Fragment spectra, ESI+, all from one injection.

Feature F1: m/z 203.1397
peaks = [(203.140, 7, "precursor"), (186.113, 15, "C9H16NO3+ (NH3 lost)"), (168.102, 7, "C9H14NO2+ (H2O + NH3 lost)"), (167.070, 9), (157.134, 6, "C8H17N2O+ (CH2O2 lost)"), (156.102, 25, "C8H14NO2+ (CH5NO lost)"), (147.113, 7, "C6H15N2O2+ (C3H4O lost)"), (144.102, 23, "C7H14NO2+ (C2H5NO lost)"), (143.118, 11, "C7H15N2O+ (C2H4O2 lost)"), (139.075, 20, "C8H11O2+ (CH8N2O lost)"), (132.102, 100, "C6H14NO2+ (C3H5NO lost)"), (129.139, 26, "C7H17N2+ (C2H2O3 lost)"), (126.092, 14, "C7H12NO+ (C2H7NO2 lost)"), (120.081, 18, "C8H10N+ (CH9NO3 lost)"), (112.112, 21, "C7H14N+ (C2H5NO3 lost)"), (112.076, 13, "C6H10NO+ (C3H9NO2 lost)"), (86.097, 61, "C5H12N+"), (84.960, 20), (84.081, 10, "C5H10N+"), (72.081, 40, "C4H10N+"), (69.070, 8, "C5H9+"), (60.045, 7, "C2H6NO+")]
-> Ion formula C9H19N2O3+; adduct and structure open. Estimated probability 1.00. Retention 50 s.

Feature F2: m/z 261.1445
peaks = [(261.145, 19, "precursor"), (245.122, 2), (245.092, 3), (244.118, 13, "C11H18NO5+ (NH3 lost)"), (198.112, 15, "C10H16NO3+ (CH5NO2 lost)"), (169.086, 2, "C9H13O3+ (C2H8N2O2 lost)"), (159.092, 2), (142.050, 3, "C6H8NO3+"), (133.105, 6), (132.102, 76, "C6H14NO2+"), (130.050, 15, "C5H8NO3+"), (87.100, 5), (86.097, 100, "C5H12N+"), (86.060, 3, "C4H8NO+"), (84.045, 33, "C4H6NO+")]
-> C11H20N2O5, seen as [M+H]+. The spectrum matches gamma-Glutamylleucine, CC(C)CC(NC(=O)CCC(N)C(=O)O)C(=O)O (MSI level 2). Regioisomers cannot be ruled out by MS2. Compound class: Organic acids and derivatives > Carboxylic acids and derivatives. Retention 70 s.

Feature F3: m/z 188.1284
peaks = [(171.121, 5), (170.118, 55, "C9H16NO2+ (H2O lost)"), (163.940, 6), (156.102, 41, "C8H14NO2+ (CH4O lost)"), (143.086, 9), (140.107, 13, "C8H14NO+ (CH4O2 lost)"), (139.095, 9), (138.091, 100, "C8H12NO+ (CH6O2 lost)"), (123.080, 6, "C8H11O+ (CH7NO2 lost)"), (119.975, 4), (110.096, 36, "C7H12N+ (C2H6O3 lost)"), (110.060, 8, "C6H8NO+ (C3H10O2 lost)"), (95.086, 10, "C7H11+ (C2H7NO3 lost)"), (93.070, 5, "C7H9+ (C2H9NO3 lost)"), (88.022, 5), (86.097, 6, "C5H12N+"), (84.081, 6, "C5H10N+"), (81.070, 5, "C6H9+"), (72.081, 5, "C4H10N+"), (69.070, 6, "C5H9+"), (56.965, 6), (55.935, 5)]
-> C9H18NO3+; most likely C9H17NO3 as [M+H]+. No structure assigned. Estimated probability 0.90. Retention 117 s.

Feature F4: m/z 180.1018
peaks = [(180.102, 100, "precursor"), (150.092, 11, "C9H12NO+ (CH2O lost)"), (135.081, 6, "C9H11O+ (CH3NO lost)"), (121.101, 3, "C9H13+ (CHNO2 lost)"), (121.065, 3, "C8H9O+ (C2H5NO lost)"), (120.081, 15, "C8H10N+ (C2H4O2 lost)"), (119.086, 5, "C9H11+ (CH3NO2 lost)"), (111.968, 4), (107.086, 4, "C8H11+ (C2H3NO2 lost)"), (105.070, 3), (105.034, 5, "C7H5O+ (C3H9NO lost)"), (101.060, 48, "C5H9O2+ (C5H5N lost)"), (97.991, 4), (94.065, 8, "C6H8N+ (C4H6O2 lost)"), (91.054, 3), (83.049, 13, "C5H7O+ (C5H7NO lost)"), (81.070, 3), (81.053, 5), (80.050, 80, "C5H6N+"), (59.050, 5, "C3H7O+"), (56.965, 6), (55.055, 21, "C4H7+")]
-> Ion formula C10H14NO2+; adduct and structure open. Estimated probability 0.99. Retention 118 s.
Candidates for C10H14NO2 [M]+, with the chance of each: carboxybutylpyridinium, O=C(O)CCCC[n+]1ccccc1 (16%) | something else (84%)

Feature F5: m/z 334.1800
peaks = [(298.115, 5), (297.112, 17), (203.085, 20, "C8H15N2O2S+"), (187.075, 5), (175.090, 58, "C7H15N2OS+"), (161.060, 10, "C10H9O2+"), (149.060, 10, "C9H9O2+"), (137.060, 9, "C8H9O2+"), (132.102, 8, "C6H14NO2+"), (130.086, 5, "C6H12NO2+"), (128.090, 7), (127.087, 100, "C6H11N2O+"), (124.047, 7), (123.044, 53, "C7H7O2+"), (120.081, 6, "C8H10N+"), (104.053, 17, "C4H10NS+"), (86.097, 18, "C5H12N+"), (84.081, 8, "C5H10N+"), (82.065, 5, "C5H8N+"), (72.081, 9, "C4H10N+"), (70.066, 9, "C4H8N+"), (56.050, 7, "C3H6N+")]
-> C14H28N3O4S+; most likely C14H27N3O4S as [M+H]+. No structure assigned. Estimated probability 0.96. Retention 120 s.
Candidates for C14H27N3O4S [M+H]+, with the chance of each: Ala-Met-Ile, CCC(C)C(NC(=O)C(CCSC)NC(=O)C(C)N)C(=O)O (25%) | something else (75%)

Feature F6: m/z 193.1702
peaks = [(193.170, 100, "precursor"), (175.112, 3), (170.973, 2), (148.076, 3), (147.117, 4, "C11H15+ (CH6N2 lost)"), (146.060, 11), (135.044, 4), (133.101, 8, "C10H13+ (C2H8N2 lost)"), (124.095, 5), (123.092, 83, "C7H11N2+ (C5H10 lost)"), (120.081, 3), (119.085, 2), (105.070, 3), (91.054, 3), (71.086, 15, "C5H11+"), (59.050, 3)]
-> Ion formula C12H21N2+; adduct and structure open. Estimated probability 0.98. Retention 129 s.

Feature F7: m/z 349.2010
peaks = [(349.201, 54, "precursor"), (331.228, 57), (331.191, 39, "C20H27O4+ (H2O lost)"), (313.216, 57), (303.195, 100, "C19H27O3+ (CH2O2 lost)"), (295.205, 47), (289.180, 91, "C18H25O3+ (C2H4O2 lost)"), (285.185, 57, "C19H25O2+ (CH2O2 + H2O lost)"), (267.175, 37, "C19H23O+ (CH6O4 lost)"), (243.174, 47, "C17H23O+"), (225.163, 36, "C17H21+"), (159.117, 32, "C12H15+"), (157.102, 31, "C12H13+"), (147.117, 42, "C11H15+"), (145.101, 49, "C11H13+"), (133.101, 36, "C10H13+"), (121.101, 31, "C9H13+"), (119.086, 39, "C9H11+"), (109.101, 33, "C8H13+"), (107.086, 41, "C8H11+"), (105.070, 30, "C8H9+"), (95.086, 47, "C7H11+")]
-> Ion formula C20H29O5+; adduct and structure open. Estimated probability 1.00. Retention 162 s.

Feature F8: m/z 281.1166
peaks = [(281.117, 100, "precursor"), (264.114, 4), (264.090, 2), (263.164, 3), (263.106, 23, "C18H15O2+ (H2O lost)"), (245.155, 3), (239.107, 10, "C16H15O2+ (C2H2O lost)"), (235.113, 3), (221.098, 2), (198.044, 11), (188.079, 4), (187.075, 27, "C12H11O2+ (C6H6O lost)"), (175.076, 2), (161.060, 18, "C10H9O2+"), (159.081, 4, "C11H11O+"), (145.065, 14, "C10H9O+"), (134.068, 2), (133.065, 27, "C9H9O+"), (125.096, 12), (108.053, 5), (107.049, 77, "C7H7O+"), (103.039, 2)]
-> Ion formula C18H17O3+; adduct and structure open. Estimated probability 1.00. Retention 167 s.

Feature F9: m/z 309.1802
peaks = [(309.179, 6, "precursor"), (292.173, 12), (291.170, 57, "C16H23N2O3+ (H2O lost)"), (184.097, 4, "C9H14NO3+"), (167.090, 3), (166.086, 34, "C9H12NO2+"), (138.091, 4), (127.095, 8), (126.091, 100, "C7H12NO+"), (84.089, 2), (83.086, 37, "C6H11+"), (55.055, 13, "C4H7+")]
-> Level 4: C16H24N2O4 | [M+H]+. Retention 168 s.

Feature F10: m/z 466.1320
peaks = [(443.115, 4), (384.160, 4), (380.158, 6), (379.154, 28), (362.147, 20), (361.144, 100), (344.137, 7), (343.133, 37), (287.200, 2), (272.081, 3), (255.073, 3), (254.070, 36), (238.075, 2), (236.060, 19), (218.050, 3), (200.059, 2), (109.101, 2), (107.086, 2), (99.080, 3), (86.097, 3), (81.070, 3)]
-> Unknown. Retention 168 s.

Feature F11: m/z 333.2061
peaks = [(333.207, 100, "precursor"), (315.195, 49, "C20H27O3+ (H2O lost)"), (297.185, 18, "C20H25O2+ (2 H2O lost)"), (287.201, 46, "C19H27O2+ (CH2O2 lost)"), (269.190, 66, "C19H25O+ (CH2O2 + H2O lost)"), (251.180, 30), (241.195, 35), (211.148, 17), (173.133, 18, "C13H17+"), (159.117, 21, "C12H15+"), (147.117, 18, "C11H15+"), (145.101, 23, "C11H13+"), (133.101, 27, "C10H13+"), (131.085, 20, "C10H11+"), (121.101, 34, "C9H13+"), (119.086, 27, "C9H11+"), (109.101, 23, "C8H13+"), (107.086, 32, "C8H11+"), (105.070, 22, "C8H9+"), (95.086, 32, "C7H11+"), (93.070, 21, "C7H9+"), (81.070, 22, "C6H9+")]
-> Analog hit: 12,15-dihydroxy-7-methyl-8-oxabicyclo[11.3.0]hexadeca-2,10-dien-9-one | CC1CCCC=CC2CC(O)CC2C(O)C=CC(=O)O1 | [M+H-H2O]+ | delta +70.0419 | +C4H6O. Ion formula C20H29O4+. The link is tentative. Retention 175 s.

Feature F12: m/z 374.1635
peaks = [(374.162, 12, "precursor"), (358.139, 3), (357.136, 12, "C17H25O6S+ (NH3 lost)"), (340.130, 24), (339.126, 100, "C17H23O5S+ (H2O + NH3 lost)"), (322.118, 6), (321.115, 30, "C17H21O4S+ (2 H2O + NH3 lost)"), (293.120, 7, "C16H21O3S+ (CH7NO3 lost)"), (277.144, 6, "C16H21O4+ (CH7NO2S lost)"), (260.137, 10), (259.133, 46, "C16H19O3+"), (253.053, 3), (242.126, 7), (241.122, 35, "C16H17O2+"), (213.128, 7, "C15H17O+"), (213.058, 3), (199.112, 4), (147.117, 3), (145.065, 4, "C10H9O+"), (107.086, 3), (95.086, 3), (81.070, 3)]
-> C17H28NO6S+; most likely C17H24O6S as [M+NH4]+. No structure assigned. Estimated probability 0.96. Retention 179 s.

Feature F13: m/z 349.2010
peaks = [(349.201, 94, "precursor"), (332.193, 21), (331.190, 100, "C20H27O4+ (H2O lost)"), (313.216, 26), (303.195, 45, "C19H27O3+ (CH2O2 lost)"), (289.179, 21, "C18H25O3+ (C2H4O2 lost)"), (285.184, 40, "C19H25O2+ (CH2O2 + H2O lost)"), (271.169, 22, "C18H23O2+ (C2H6O3 lost)"), (267.174, 26, "C19H23O+ (CH6O4 lost)"), (243.174, 47, "C17H23O+"), (225.164, 32, "C17H21+"), (161.096, 28, "C11H13O+"), (147.117, 21, "C11H15+"), (145.101, 18, "C11H13+"), (133.101, 19, "C10H13+"), (121.101, 19, "C9H13+"), (121.065, 38, "C8H9O+"), (119.086, 17, "C9H11+"), (109.101, 18, "C8H13+"), (107.085, 25, "C8H11+"), (95.086, 23, "C7H11+"), (81.070, 18, "C6H9+")]
-> Ion formula C20H29O5+; adduct and structure open. Estimated probability 1.00. Retention 180 s.

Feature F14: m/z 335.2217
peaks = [(335.224, 26, "precursor"), (317.212, 28, "C20H29O3+ (H2O lost)"), (299.199, 39, "C20H27O2+ (2 H2O lost)"), (289.215, 67, "C19H29O2+ (CH2O2 lost)"), (281.117, 23), (271.205, 74, "C19H27O+ (CH2O2 + H2O lost)"), (253.195, 51, "C19H25+ (CH6O4 lost)"), (159.117, 28, "C12H15+"), (147.117, 100, "C11H15+"), (145.101, 54, "C11H13+"), (133.101, 47, "C10H13+"), (133.065, 70, "C9H9O+"), (131.086, 33, "C10H11+"), (121.101, 25, "C9H13+"), (119.086, 28, "C9H11+"), (111.081, 24, "C7H11O+"), (109.101, 38, "C8H13+"), (107.086, 36, "C8H11+"), (107.049, 42, "C7H7O+"), (105.070, 37, "C8H9+"), (95.086, 46, "C7H11+"), (81.070, 34, "C6H9+")]
-> C20H31O4+; most likely C20H30O4 as [M+H]+. No structure assigned. Estimated probability 0.81. Retention 186 s.

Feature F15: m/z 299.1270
peaks = [(299.127, 4, "precursor"), (282.120, 3), (281.117, 11, "C18H17O3+ (H2O lost)"), (264.110, 4), (263.163, 2), (263.106, 19, "C18H15O2+ (2 H2O lost)"), (253.196, 4), (245.153, 2), (245.096, 7, "C18H13O+ (3 H2O lost)"), (235.112, 4, "C17H15O+ (CH2O2 + H2O lost)"), (216.183, 2), (203.143, 3), (159.081, 5, "C11H11O+"), (149.060, 9, "C9H9O2+"), (145.101, 4), (145.065, 11, "C10H9O+"), (134.068, 11), (133.065, 100, "C9H9O+"), (121.065, 4, "C8H9O+"), (108.052, 6), (107.049, 76, "C7H7O+ from *Cc1cccc(O)c1"), (105.070, 5, "C8H9+")]
-> Enterolactone, C18H18O4, [M+H]+, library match (level 2). SMILES O=C1OCC(Cc2cccc(O)c2)C1Cc1cccc(O)c1. Belongs to Lignans, neolignans and related compounds / Furanoid lignans. Retention 187 s.

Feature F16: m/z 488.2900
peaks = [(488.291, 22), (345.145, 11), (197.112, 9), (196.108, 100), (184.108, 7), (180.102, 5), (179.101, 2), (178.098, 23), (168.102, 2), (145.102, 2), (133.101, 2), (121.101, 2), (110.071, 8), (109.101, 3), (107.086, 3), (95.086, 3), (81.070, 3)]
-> No confident match or formula. Retention 190 s.

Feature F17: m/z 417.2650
peaks = [(381.243, 49, "C25H33O3+ (2 H2O lost)"), (319.225, 53, "C20H31O3+ (C5H6O2 lost)"), (317.211, 78, "C20H29O3+"), (299.200, 45, "C20H27O2+"), (295.144, 83), (275.139, 59), (271.206, 100, "C19H27O+"), (259.170, 39, "C17H23O2+"), (253.195, 70, "C19H25+"), (180.102, 54), (173.133, 59, "C13H17+"), (171.117, 45, "C13H15+"), (147.117, 38, "C11H15+"), (133.101, 41, "C10H13+"), (121.101, 64, "C9H13+"), (119.086, 39, "C9H11+"), (109.101, 50, "C8H13+"), (107.086, 63, "C8H11+"), (105.070, 40, "C8H9+"), (95.086, 63, "C7H11+"), (93.070, 39, "C7H9+"), (81.070, 62, "C6H9+")]
-> Ion formula C25H37O5+; adduct and structure open. Estimated probability 0.99. Retention 193 s.

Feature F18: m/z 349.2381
peaks = [(349.238, 100, "precursor"), (331.227, 63, "C21H31O3+ (H2O lost)"), (331.190, 35), (313.216, 54, "C21H29O2+ (2 H2O lost)"), (295.204, 33, "C21H27O+ (3 H2O lost)"), (289.180, 28, "C18H25O3+ (C3H8O lost)"), (285.185, 50, "C19H25O2+ (C2H8O2 lost)"), (267.174, 25, "C19H23O+ (C2H10O3 lost)"), (159.117, 30, "C12H15+"), (147.117, 53, "C11H15+"), (145.101, 39, "C11H13+"), (135.117, 28, "C10H15+"), (133.101, 33, "C10H13+"), (131.086, 27, "C10H11+"), (121.101, 31, "C9H13+"), (119.086, 30, "C9H11+"), (109.101, 25, "C8H13+"), (107.086, 48, "C8H11+"), (105.070, 35, "C8H9+"), (95.086, 40, "C7H11+"), (93.070, 27, "C7H9+"), (81.070, 35, "C6H9+")]
-> Ion formula C21H33O4+; adduct and structure open. Estimated probability 1.00. Retention 196 s.

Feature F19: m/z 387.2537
peaks = [(387.251, 75, "precursor"), (370.243, 29), (369.243, 100, "C24H33O3+ (H2O lost)"), (352.237, 22), (351.232, 75, "C24H31O2+ (2 H2O lost)"), (287.201, 19, "C19H27O2+"), (269.190, 19, "C19H25O+"), (211.148, 20, "C16H19+"), (209.133, 18, "C16H17+"), (193.122, 23, "C12H17O2+"), (175.112, 28, "C12H15O+"), (159.117, 29, "C12H15+"), (157.101, 34, "C12H13+"), (147.117, 22, "C11H15+"), (145.101, 22, "C11H13+"), (133.101, 27, "C10H13+"), (119.086, 26, "C9H11+"), (109.101, 22, "C8H13+"), (107.086, 31, "C8H11+"), (95.086, 37, "C7H11+"), (93.070, 26, "C7H9+"), (81.070, 32, "C6H9+")]
-> Ion formula C24H35O4+; adduct and structure open. Class: Steroids and steroid derivatives. Estimated probability 1.00. Retention 197 s.

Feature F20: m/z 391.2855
peaks = [(374.277, 7), (373.274, 23, "C24H37O3+ (H2O lost)"), (356.267, 29), (355.264, 100, "C24H35O2+ (2 H2O lost)"), (213.164, 11, "C16H21+"), (199.148, 15, "C15H19+"), (173.133, 7, "C13H17+"), (161.133, 10, "C12H17+"), (159.117, 19, "C12H15+"), (149.024, 14, "C8H5O3+"), (147.117, 9, "C11H15+"), (145.101, 11, "C11H13+"), (135.117, 6, "C10H15+"), (133.101, 8, "C10H13+"), (131.086, 6, "C10H11+"), (121.101, 7, "C9H13+"), (119.086, 7, "C9H11+"), (107.086, 11, "C8H11+"), (105.070, 10, "C8H9+"), (95.084, 10, "C7H11+"), (93.069, 9, "C7H9+"), (81.069, 14, "C6H9+")]
-> Ion formula C24H39O4+; adduct and structure open. Class: Steroids and steroid derivatives. Estimated probability 1.00. Retention 198 s.

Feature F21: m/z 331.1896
peaks = [(331.190, 100, "precursor"), (313.216, 16), (313.179, 26, "C20H25O3+ (H2O lost)"), (286.188, 15), (285.185, 66, "C19H25O2+ (CH2O2 lost)"), (268.178, 19), (267.174, 72, "C19H23O+ (CH2O2 + H2O lost)"), (239.180, 15, "C18H23+ (C2H4O4 lost)"), (211.112, 25, "C15H15O+"), (159.117, 14, "C12H15+"), (147.117, 18, "C11H15+"), (147.081, 19, "C10H11O+"), (145.101, 13, "C11H13+"), (133.101, 17, "C10H13+"), (126.091, 12), (119.086, 12, "C9H11+"), (109.101, 16, "C8H13+"), (107.086, 23, "C8H11+"), (95.086, 23, "C7H11+"), (83.086, 17, "C6H11+"), (81.070, 16, "C6H9+"), (69.034, 12, "C4H5O+")]
-> Ion formula C20H27O4+; adduct and structure open. Estimated probability 1.00. Retention 199 s.

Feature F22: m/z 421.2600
peaks = [(421.260, 57, "precursor"), (403.248, 52, "C24H35O5+ (H2O lost)"), (386.241, 29), (385.238, 83, "C24H33O4+ (2 H2O lost)"), (368.230, 28), (367.227, 100, "C24H31O3+ (3 H2O lost)"), (349.217, 48, "C24H29O2+ (H8O4 lost)"), (339.231, 22, "C23H31O2+ (CH6O4 lost)"), (321.221, 22, "C23H29O+"), (295.143, 48), (189.091, 26, "C12H13O2+"), (159.117, 31, "C12H15+"), (157.101, 27, "C12H13+"), (147.117, 23, "C11H15+"), (145.102, 19, "C11H13+"), (133.101, 25, "C10H13+"), (119.086, 25, "C9H11+"), (107.086, 38, "C8H11+"), (105.070, 20, "C8H9+"), (95.086, 45, "C7H11+"), (93.070, 25, "C7H9+"), (81.070, 33, "C6H9+")]
-> C24H37O6+; most likely C24H36O6 as [M+H]+. No structure assigned. Class: Steroids and steroid derivatives. Estimated probability 0.74. Retention 199 s.

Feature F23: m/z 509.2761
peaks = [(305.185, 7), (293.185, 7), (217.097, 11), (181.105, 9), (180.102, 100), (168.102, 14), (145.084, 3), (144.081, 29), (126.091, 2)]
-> No annotation. Retention 201 s.

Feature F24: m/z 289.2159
peaks = [(289.216, 57, "precursor"), (271.205, 47, "C19H27O+ (H2O lost)"), (253.195, 25, "C19H25+ (2 H2O lost)"), (229.195, 27, "C17H25+ (C2H4O2 lost)"), (219.138, 27, "C14H19O2+ (C5H10 lost)"), (207.138, 62, "C13H19O2+ (C6H10 lost)"), (201.127, 55, "C14H17O+ (C5H12O lost)"), (189.127, 100, "C13H17O+"), (171.117, 17, "C13H15+"), (159.117, 17, "C12H15+"), (149.133, 18, "C11H17+"), (147.117, 54, "C11H15+"), (145.101, 22, "C11H13+"), (133.101, 22, "C10H13+"), (119.086, 26, "C9H11+"), (111.117, 28, "C8H15+"), (109.101, 24, "C8H13+"), (107.085, 20, "C8H11+"), (105.070, 39, "C8H9+"), (95.086, 32, "C7H11+"), (93.070, 41, "C7H9+"), (81.070, 23, "C6H9+")]
-> Ion formula C19H29O2+; adduct and structure open. Estimated probability 1.00. Retention 201 s.

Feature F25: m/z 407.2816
peaks = [(389.269, 32, "C24H37O4+ (H2O lost)"), (388.253, 20), (372.261, 23), (371.258, 71, "C24H35O3+ (2 H2O lost)"), (370.245, 18), (354.251, 26), (353.248, 100, "C24H33O2+ (3 H2O lost)"), (335.236, 34, "C24H31O+ (H8O4 lost)"), (180.102, 37), (159.117, 29, "C12H15+"), (157.101, 23, "C12H13+"), (147.117, 18, "C11H15+"), (145.101, 21, "C11H13+"), (133.101, 22, "C10H13+"), (121.101, 19, "C9H13+"), (119.086, 25, "C9H11+"), (109.101, 21, "C8H13+"), (107.086, 23, "C8H11+"), (105.070, 21, "C8H9+"), (95.086, 38, "C7H11+"), (93.070, 23, "C7H9+"), (81.070, 24, "C6H9+")]
-> C24H39O5+; most likely C24H38O5 as [M+H]+. No structure assigned. Class: Steroids and steroid derivatives. Estimated probability 0.93. Retention 204 s.

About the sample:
Source: Rattus norvegicus
MS platform: Q Exactive
Material: feces
Title: ONR RatStudy
